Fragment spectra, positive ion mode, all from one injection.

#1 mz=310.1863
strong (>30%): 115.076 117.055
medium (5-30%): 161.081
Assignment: Ion formula probably C13H28NO7+. Elutes at 385 s.
Peak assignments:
- 115.076 = C6H11O2+
- 117.055 = C5H9O3+
- 161.081 = C7H13O4+

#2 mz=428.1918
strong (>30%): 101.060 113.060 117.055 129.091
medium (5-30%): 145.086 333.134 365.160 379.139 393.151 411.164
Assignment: C20H30NO9+; most likely C20H26O9 as [M+NH4]+. No structure assigned. Elutes at 373 s.
Peak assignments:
- 101.060 = C5H9O2+
- 113.060 = C6H9O2+
- 117.055 = C5H9O3+
- 129.091 = C7H13O2+
- 145.086 = C7H13O3+
- 333.134 = C18H21O6+
- 365.160 = C19H25O7+
- 379.139 = C19H23O8+
- 411.164 = C20H27O9+

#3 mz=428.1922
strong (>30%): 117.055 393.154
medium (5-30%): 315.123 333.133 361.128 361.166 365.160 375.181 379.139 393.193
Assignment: C20H30NO9+; most likely C20H26O9 as [M+NH4]+. No structure assigned. Elutes at 391 s.
Peak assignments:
- 117.055 = C5H9O3+
- 315.123 = C18H19O5+
- 333.133 = C18H21O6+
- 361.128 = C19H21O7+
- 365.160 = C19H25O7+
- 379.139 = C19H23O8+
- 393.154 = C20H25O8+

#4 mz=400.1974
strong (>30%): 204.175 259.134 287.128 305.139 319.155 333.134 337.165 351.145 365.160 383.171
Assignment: Ion formula C19H30NO8+; adduct and structure open. Elutes at 398 s.
Peak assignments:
- 204.175 = C14H22N+
- 259.134 = C16H19O3+
- 287.128 = C17H19O4+
- 305.139 = C17H21O5+
- 319.155 = C18H23O5+
- 333.134 = C18H21O6+
- 337.165 = C18H25O6+
- 351.145 = C18H23O7+
- 365.160 = C19H25O7+
- 383.171 = C19H27O8+

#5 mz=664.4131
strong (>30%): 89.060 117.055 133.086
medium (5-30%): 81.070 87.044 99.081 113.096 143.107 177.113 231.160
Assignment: C29H62NO15+; most likely C29H58O15 as [M+NH4]+. No structure assigned. Elutes at 381 s.
Peak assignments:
- 81.070 = C6H9+
- 87.044 = C4H7O2+
- 89.060 = C4H9O2+
- 99.081 = C6H11O+
- 113.096 = C7H13O+
- 117.055 = C5H9O3+
- 133.086 = C6H13O3+
- 143.107 = C8H15O2+
- 177.113 = C8H17O4+
- 231.160 = C12H23O4+

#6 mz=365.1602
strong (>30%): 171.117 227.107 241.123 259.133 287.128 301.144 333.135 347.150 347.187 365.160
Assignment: Ion formula C19H25O7+; adduct and structure open. Elutes at 390 s.
Peak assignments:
- 171.117 = C13H15+
- 227.107 = C15H15O2+
- 241.123 = C16H17O2+
- 259.133 = C16H19O3+
- 287.128 = C17H19O4+
- 301.144 = C18H21O4+
- 333.135 = C18H21O6+
- 347.150 = C19H23O6+
- 365.160 = C19H25O7+ precursor

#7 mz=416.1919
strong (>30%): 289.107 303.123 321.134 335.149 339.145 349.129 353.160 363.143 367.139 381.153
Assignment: Ion formula C19H30NO9+; adduct and structure open. Elutes at 371 s.
Peak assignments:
- 289.107 = C16H17O5+
- 303.123 = C17H19O5+
- 321.134 = C17H21O6+
- 335.149 = C18H23O6+
- 339.145 = C17H23O7+
- 349.129 = C18H21O7+
- 353.160 = C18H25O7+
- 363.143 = C19H23O7+
- 367.139 = C18H23O8+
- 381.153 = C19H25O8+

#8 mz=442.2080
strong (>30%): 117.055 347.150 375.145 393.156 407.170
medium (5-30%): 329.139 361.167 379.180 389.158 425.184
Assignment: C21H32NO9+; most likely C21H28O9 as [M+NH4]+. No structure assigned. Elutes at 388 s.
Peak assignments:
- 117.055 = C5H9O3+
- 329.139 = C19H21O5+
- 347.150 = C19H23O6+
- 375.145 = C20H23O7+
- 393.156 = C20H25O8+
- 407.170 = C21H27O8+

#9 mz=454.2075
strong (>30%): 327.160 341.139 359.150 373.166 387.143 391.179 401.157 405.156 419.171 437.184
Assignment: C22H32NO9+; most likely C22H28O9 as [M+NH4]+. No structure assigned. Elutes at 370 s.
Peak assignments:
- 327.160 = C20H23O4+
- 341.139 = C20H21O5+
- 359.150 = C20H23O6+
- 373.166 = C21H25O6+
- 387.143 = C21H23O7+
- 405.156 = C21H25O8+
- 419.171 = C22H27O8+

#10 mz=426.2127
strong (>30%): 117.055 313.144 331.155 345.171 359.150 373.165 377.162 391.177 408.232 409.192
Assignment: C21H32NO8+; most likely C21H28O8 as [M+NH4]+. No structure assigned. Elutes at 403 s.
Peak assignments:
- 117.055 = C5H9O3+
- 313.144 = C19H21O4+
- 331.155 = C19H23O5+
- 345.171 = C20H25O5+
- 359.150 = C20H23O6+
- 373.165 = C21H25O6+
- 377.162 = C20H25O7+
- 391.177 = C21H27O7+

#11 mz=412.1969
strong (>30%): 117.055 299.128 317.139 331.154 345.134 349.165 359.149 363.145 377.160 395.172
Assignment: C20H30NO8+; most likely C20H26O8 as [M+NH4]+. No structure assigned. Elutes at 378 s.
Peak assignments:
- 117.055 = C5H9O3+
- 299.128 = C18H19O4+
- 317.139 = C18H21O5+
- 331.154 = C19H23O5+
- 345.134 = C19H21O6+
- 349.165 = C19H25O6+
- 359.149 = C20H23O6+
- 363.145 = C19H23O7+
- 377.160 = C20H25O7+
- 395.172 = C20H27O8+

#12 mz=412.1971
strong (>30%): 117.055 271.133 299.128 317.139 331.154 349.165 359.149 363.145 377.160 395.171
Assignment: C20H30NO8+; most likely C20H26O8 as [M+NH4]+. No structure assigned. Elutes at 390 s.
Peak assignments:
- 117.055 = C5H9O3+
- 271.133 = C17H19O3+
- 299.128 = C18H19O4+
- 317.139 = C18H21O5+
- 331.154 = C19H23O5+
- 349.165 = C19H25O6+
- 359.149 = C20H23O6+
- 363.145 = C19H23O7+
- 377.160 = C20H25O7+
- 395.171 = C20H27O8+

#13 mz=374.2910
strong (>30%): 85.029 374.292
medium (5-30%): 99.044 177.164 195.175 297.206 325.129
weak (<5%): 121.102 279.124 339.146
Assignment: Lipid: CAR 13:0;O (C20H39NO5, [M+H]+). Elutes at 403 s.
Peak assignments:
- 85.029 = C4H5O2+
- 99.044 = C5H7O2+
- 121.102 = C9H13+
- 177.164 = C13H21+
- 195.175 = C13H23O+
- 297.206 = C17H29O4+
- 374.292 = C20H40NO5+ precursor

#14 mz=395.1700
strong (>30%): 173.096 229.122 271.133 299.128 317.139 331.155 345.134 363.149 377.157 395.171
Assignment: Ion formula C20H27O8+; adduct and structure open. Elutes at 381 s.
Peak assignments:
- 173.096 = C12H13O+
- 229.122 = C15H17O2+
- 271.133 = C17H19O3+
- 299.128 = C18H19O4+
- 317.139 = C18H21O5+
- 331.155 = C19H23O5+
- 345.134 = C19H21O6+
- 395.171 = C20H27O8+ precursor

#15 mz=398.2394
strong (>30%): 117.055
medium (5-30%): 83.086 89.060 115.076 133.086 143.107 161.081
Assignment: C17H36NO9+; most likely C17H32O9 as [M+NH4]+. No structure assigned. Class: Carboxylic acids and derivatives. Elutes at 403 s.
Possible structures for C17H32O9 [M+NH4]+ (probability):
- C=COCCOCCOCCOCCOCCOCCOCC(=O)OC 0.44
- C=COCCOCCOCCOCCOCCOCCOCCC(=O)O 0.05
- CCCC(=O)OCCOCCOCCOCCOCCOCC(=O)OC 0.03
- other 0.48
Peak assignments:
- 83.086 = C6H11+
- 89.060 = C4H9O2+
- 115.076 = C6H11O2+
- 117.055 = C5H9O3+
- 133.086 = C6H13O3+
- 143.107 = C8H15O2+
- 161.081 = C7H13O4+

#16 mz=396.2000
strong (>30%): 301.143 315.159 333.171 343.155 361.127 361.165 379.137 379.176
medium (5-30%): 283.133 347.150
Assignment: C20H30NO7+; most likely C20H26O7 as [M+NH4]+. No structure assigned. Elutes at 378 s.
Peak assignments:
- 283.133 = C18H19O3+
- 301.143 = C18H21O4+
- 315.159 = C19H23O4+
- 333.171 = C19H25O5+
- 343.155 = C20H23O5+
- 347.150 = C19H23O6+
- 361.165 = C20H25O6+
- 379.176 = C20H27O7+

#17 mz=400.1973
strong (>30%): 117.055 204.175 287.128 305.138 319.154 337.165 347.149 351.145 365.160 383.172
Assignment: Ion formula C19H30NO8+; adduct and structure open. Elutes at 386 s.
Peak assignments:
- 117.055 = C5H9O3+
- 204.175 = C14H22N+
- 287.128 = C17H19O4+
- 305.138 = C17H21O5+
- 319.154 = C18H23O5+
- 337.165 = C18H25O6+
- 347.149 = C19H23O6+
- 351.145 = C18H23O7+
- 365.160 = C19H25O7+
- 383.172 = C19H27O8+

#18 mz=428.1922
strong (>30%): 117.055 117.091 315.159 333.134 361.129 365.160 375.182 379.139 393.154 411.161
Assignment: C20H30NO9+; most likely C20H26O9 as [M+NH4]+. No structure assigned. Elutes at 385 s.
Peak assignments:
- 117.055 = C5H9O3+
- 117.091 = C6H13O2+
- 315.159 = C19H23O4+
- 333.134 = C18H21O6+
- 361.129 = C19H21O7+
- 365.160 = C19H25O7+
- 379.139 = C19H23O8+
- 393.154 = C20H25O8+

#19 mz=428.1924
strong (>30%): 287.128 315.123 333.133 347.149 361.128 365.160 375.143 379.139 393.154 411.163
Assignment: C20H30NO9+; most likely C20H26O9 as [M+NH4]+. No structure assigned. Elutes at 367 s.
Peak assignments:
- 287.128 = C17H19O4+
- 315.123 = C18H19O5+
- 333.133 = C18H21O6+
- 347.149 = C19H23O6+
- 361.128 = C19H21O7+
- 365.160 = C19H25O7+
- 375.143 = C20H23O7+
- 379.139 = C19H23O8+
- 393.154 = C20H25O8+

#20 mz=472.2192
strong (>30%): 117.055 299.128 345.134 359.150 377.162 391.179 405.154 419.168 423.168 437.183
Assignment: C22H34NO10+; most likely C22H30O10 as [M+NH4]+. No structure assigned. Elutes at 391 s.
Peak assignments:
- 117.055 = C5H9O3+
- 345.134 = C19H21O6+
- 359.150 = C20H23O6+
- 405.154 = C21H25O8+
- 437.183 = C22H29O9+

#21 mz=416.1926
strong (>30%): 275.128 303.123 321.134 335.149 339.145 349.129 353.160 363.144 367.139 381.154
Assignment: Ion formula C19H30NO9+; adduct and structure open. Elutes at 382 s.
Peak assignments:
- 275.128 = C16H19O4+
- 303.123 = C17H19O5+
- 321.134 = C17H21O6+
- 335.149 = C18H23O6+
- 339.145 = C17H23O7+
- 349.129 = C18H21O7+
- 353.160 = C18H25O7+
- 363.144 = C19H23O7+
- 367.139 = C18H23O8+
- 381.154 = C19H25O8+

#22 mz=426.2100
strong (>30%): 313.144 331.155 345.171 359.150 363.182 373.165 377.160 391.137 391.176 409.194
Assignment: C21H32NO8+; most likely C21H28O8 as [M+NH4]+. No structure assigned. Elutes at 382 s.
Peak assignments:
- 313.144 = C19H21O4+
- 331.155 = C19H23O5+
- 345.171 = C20H25O5+
- 359.150 = C20H23O6+
- 363.182 = C20H27O6+
- 373.165 = C21H25O6+
- 377.160 = C20H25O7+
- 391.176 = C21H27O7+

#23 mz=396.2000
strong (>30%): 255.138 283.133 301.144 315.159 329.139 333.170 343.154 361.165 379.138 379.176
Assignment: C20H30NO7+; most likely C20H26O7 as [M+NH4]+. No structure assigned. Elutes at 393 s.
Peak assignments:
- 255.138 = C17H19O2+
- 283.133 = C18H19O3+
- 301.144 = C18H21O4+
- 315.159 = C19H23O4+
- 329.139 = C19H21O5+
- 333.170 = C19H25O5+
- 343.154 = C20H23O5+
- 361.165 = C20H25O6+
- 379.176 = C20H27O7+

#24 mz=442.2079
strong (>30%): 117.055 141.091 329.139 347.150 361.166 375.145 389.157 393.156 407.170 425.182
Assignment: C21H32NO9+; most likely C21H28O9 as [M+NH4]+. No structure assigned. Elutes at 395 s.
Peak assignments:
- 117.055 = C5H9O3+
- 141.091 = C8H13O2+
- 329.139 = C19H21O5+
- 347.150 = C19H23O6+
- 361.166 = C20H25O6+
- 375.145 = C20H23O7+
- 393.156 = C20H25O8+
- 407.170 = C21H27O8+
- 425.182 = C21H29O9+

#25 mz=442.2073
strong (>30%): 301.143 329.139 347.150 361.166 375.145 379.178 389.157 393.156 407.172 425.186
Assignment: C21H32NO9+; most likely C21H28O9 as [M+NH4]+. No structure assigned. Elutes at 376 s.
Peak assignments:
- 301.143 = C18H21O4+
- 329.139 = C19H21O5+
- 347.150 = C19H23O6+
- 361.166 = C20H25O6+
- 375.145 = C20H23O7+
- 393.156 = C20H25O8+
- 407.172 = C21H27O8+

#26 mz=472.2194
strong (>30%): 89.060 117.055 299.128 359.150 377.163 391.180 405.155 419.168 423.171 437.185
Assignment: C22H34NO10+; most likely C22H30O10 as [M+NH4]+. No structure assigned. Elutes at 384 s.
Peak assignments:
- 89.060 = C4H9O2+
- 117.055 = C5H9O3+
- 359.150 = C20H23O6+
- 405.155 = C21H25O8+

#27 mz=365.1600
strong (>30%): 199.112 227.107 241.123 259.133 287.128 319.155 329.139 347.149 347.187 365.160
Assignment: Ion formula C19H25O7+; adduct and structure open. Elutes at 384 s.
Peak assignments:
- 199.112 = C14H15O+
- 227.107 = C15H15O2+
- 241.123 = C16H17O2+
- 259.133 = C16H19O3+
- 287.128 = C17H19O4+
- 319.155 = C18H23O5+
- 329.139 = C19H21O5+
- 347.149 = C19H23O6+
- 365.160 = C19H25O7+ precursor

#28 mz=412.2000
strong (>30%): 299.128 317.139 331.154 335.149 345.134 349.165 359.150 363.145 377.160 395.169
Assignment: C20H30NO8+; most likely C20H26O8 as [M+NH4]+. No structure assigned. Elutes at 396 s.
Peak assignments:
- 299.128 = C18H19O4+
- 317.139 = C18H21O5+
- 331.154 = C19H23O5+
- 335.149 = C18H23O6+
- 345.134 = C19H21O6+
- 349.165 = C19H25O6+
- 359.150 = C20H23O6+
- 363.145 = C19H23O7+
- 377.160 = C20H25O7+
- 395.169 = C20H27O8+

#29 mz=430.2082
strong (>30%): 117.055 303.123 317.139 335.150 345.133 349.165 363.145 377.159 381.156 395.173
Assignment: C20H32NO9+; most likely C20H28O9 as [M+NH4]+. No structure assigned. Elutes at 391 s.
Peak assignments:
- 117.055 = C5H9O3+
- 303.123 = C17H19O5+
- 317.139 = C18H21O5+
- 335.150 = C18H23O6+
- 345.133 = C19H21O6+
- 349.165 = C19H25O6+
- 363.145 = C19H23O7+
- 377.159 = C20H25O7+
- 381.156 = C19H25O8+

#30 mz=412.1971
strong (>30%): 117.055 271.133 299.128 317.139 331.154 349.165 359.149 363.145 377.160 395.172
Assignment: C20H30NO8+; most likely C20H26O8 as [M+NH4]+. No structure assigned. Elutes at 383 s.
Peak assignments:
- 117.055 = C5H9O3+
- 271.133 = C17H19O3+
- 299.128 = C18H19O4+
- 317.139 = C18H21O5+
- 331.154 = C19H23O5+
- 349.165 = C19H25O6+
- 359.149 = C20H23O6+
- 363.145 = C19H23O7+
- 377.160 = C20H25O7+
- 395.172 = C20H27O8+

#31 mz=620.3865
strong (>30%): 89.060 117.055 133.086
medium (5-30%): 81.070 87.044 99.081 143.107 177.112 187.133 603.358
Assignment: C27H58NO14+; most likely C27H54O14 as [M+NH4]+. No structure assigned. Elutes at 370 s.
Peak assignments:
- 81.070 = C6H9+
- 87.044 = C4H7O2+
- 89.060 = C4H9O2+
- 99.081 = C6H11O+
- 117.055 = C5H9O3+
- 133.086 = C6H13O3+
- 143.107 = C8H15O2+
- 177.112 = C8H17O4+
- 187.133 = C10H19O3+
- 603.358 = C27H55O14+

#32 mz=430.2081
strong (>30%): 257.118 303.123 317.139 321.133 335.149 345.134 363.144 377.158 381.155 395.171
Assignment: C20H32NO9+; most likely C20H28O9 as [M+NH4]+. No structure assigned. Elutes at 404 s.
Peak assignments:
- 303.123 = C17H19O5+
- 317.139 = C18H21O5+
- 321.133 = C17H21O6+
- 335.149 = C18H23O6+
- 345.134 = C19H21O6+
- 363.144 = C19H23O7+
- 381.155 = C19H25O8+
- 395.171 = C20H27O8+

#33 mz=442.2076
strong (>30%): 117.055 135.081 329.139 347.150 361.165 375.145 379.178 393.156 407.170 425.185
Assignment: C21H32NO9+; most likely C21H28O9 as [M+NH4]+. No structure assigned. Elutes at 382 s.
Peak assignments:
- 117.055 = C5H9O3+
- 135.081 = C9H11O+
- 329.139 = C19H21O5+
- 347.150 = C19H23O6+
- 361.165 = C20H25O6+
- 375.145 = C20H23O7+
- 393.156 = C20H25O8+
- 407.170 = C21H27O8+

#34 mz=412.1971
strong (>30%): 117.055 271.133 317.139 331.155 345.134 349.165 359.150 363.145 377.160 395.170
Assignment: C20H30NO8+; most likely C20H26O8 as [M+NH4]+. No structure assigned. Elutes at 402 s.
Peak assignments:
- 117.055 = C5H9O3+
- 271.133 = C17H19O3+
- 317.139 = C18H21O5+
- 331.155 = C19H23O5+
- 345.134 = C19H21O6+
- 349.165 = C19H25O6+
- 359.150 = C20H23O6+
- 363.145 = C19H23O7+
- 377.160 = C20H25O7+
- 395.170 = C20H27O8+

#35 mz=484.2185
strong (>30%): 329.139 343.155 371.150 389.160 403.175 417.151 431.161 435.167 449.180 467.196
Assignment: C23H34NO10+; most likely C23H30O10 as [M+NH4]+. No structure assigned. Elutes at 387 s.
Peak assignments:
- 343.155 = C20H23O5+
- 371.150 = C21H23O6+
- 389.160 = C21H25O7+
- 403.175 = C22H27O7+
- 435.167 = C22H27O9+
- 449.180 = C23H29O9+

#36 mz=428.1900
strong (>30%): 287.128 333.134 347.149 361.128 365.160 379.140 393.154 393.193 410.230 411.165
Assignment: C20H30NO9+; most likely C20H26O9 as [M+NH4]+. No structure assigned. Elutes at 379 s.
Peak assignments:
- 287.128 = C17H19O4+
- 333.134 = C18H21O6+
- 347.149 = C19H23O6+
- 361.128 = C19H21O7+
- 365.160 = C19H25O7+
- 379.140 = C19H23O8+
- 393.154 = C20H25O8+
- 411.165 = C20H27O9+

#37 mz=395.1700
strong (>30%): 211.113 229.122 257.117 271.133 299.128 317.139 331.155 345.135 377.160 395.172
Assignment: Ion formula C20H27O8+; adduct and structure open. Elutes at 372 s.
Peak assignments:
- 211.113 = C15H15O+
- 229.122 = C15H17O2+
- 257.117 = C16H17O3+
- 271.133 = C17H19O3+
- 299.128 = C18H19O4+
- 317.139 = C18H21O5+
- 331.155 = C19H23O5+
- 345.135 = C19H21O6+
- 377.160 = C20H25O7+
- 395.172 = C20H27O8+ precursor

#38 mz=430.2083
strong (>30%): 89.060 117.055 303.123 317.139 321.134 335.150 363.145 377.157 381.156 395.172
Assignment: C20H32NO9+; most likely C20H28O9 as [M+NH4]+. No structure assigned. Elutes at 397 s.
Peak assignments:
- 89.060 = C4H9O2+
- 117.055 = C5H9O3+
- 303.123 = C17H19O5+
- 317.139 = C18H21O5+
- 321.134 = C17H21O6+
- 335.150 = C18H23O6+
- 363.145 = C19H23O7+
- 381.156 = C19H25O8+
- 395.172 = C20H27O8+

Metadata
Source given for the study: environmental samples
Mass spectrometer: Q Exactive
Preparation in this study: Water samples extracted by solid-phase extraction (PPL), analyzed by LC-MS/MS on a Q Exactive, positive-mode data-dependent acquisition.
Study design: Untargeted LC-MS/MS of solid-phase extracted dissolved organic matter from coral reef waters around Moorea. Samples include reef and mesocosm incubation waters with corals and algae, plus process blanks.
Extract: solid-phase extraction (PPL)
Material: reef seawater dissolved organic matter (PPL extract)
Setting: coral reef, Moorea
Project: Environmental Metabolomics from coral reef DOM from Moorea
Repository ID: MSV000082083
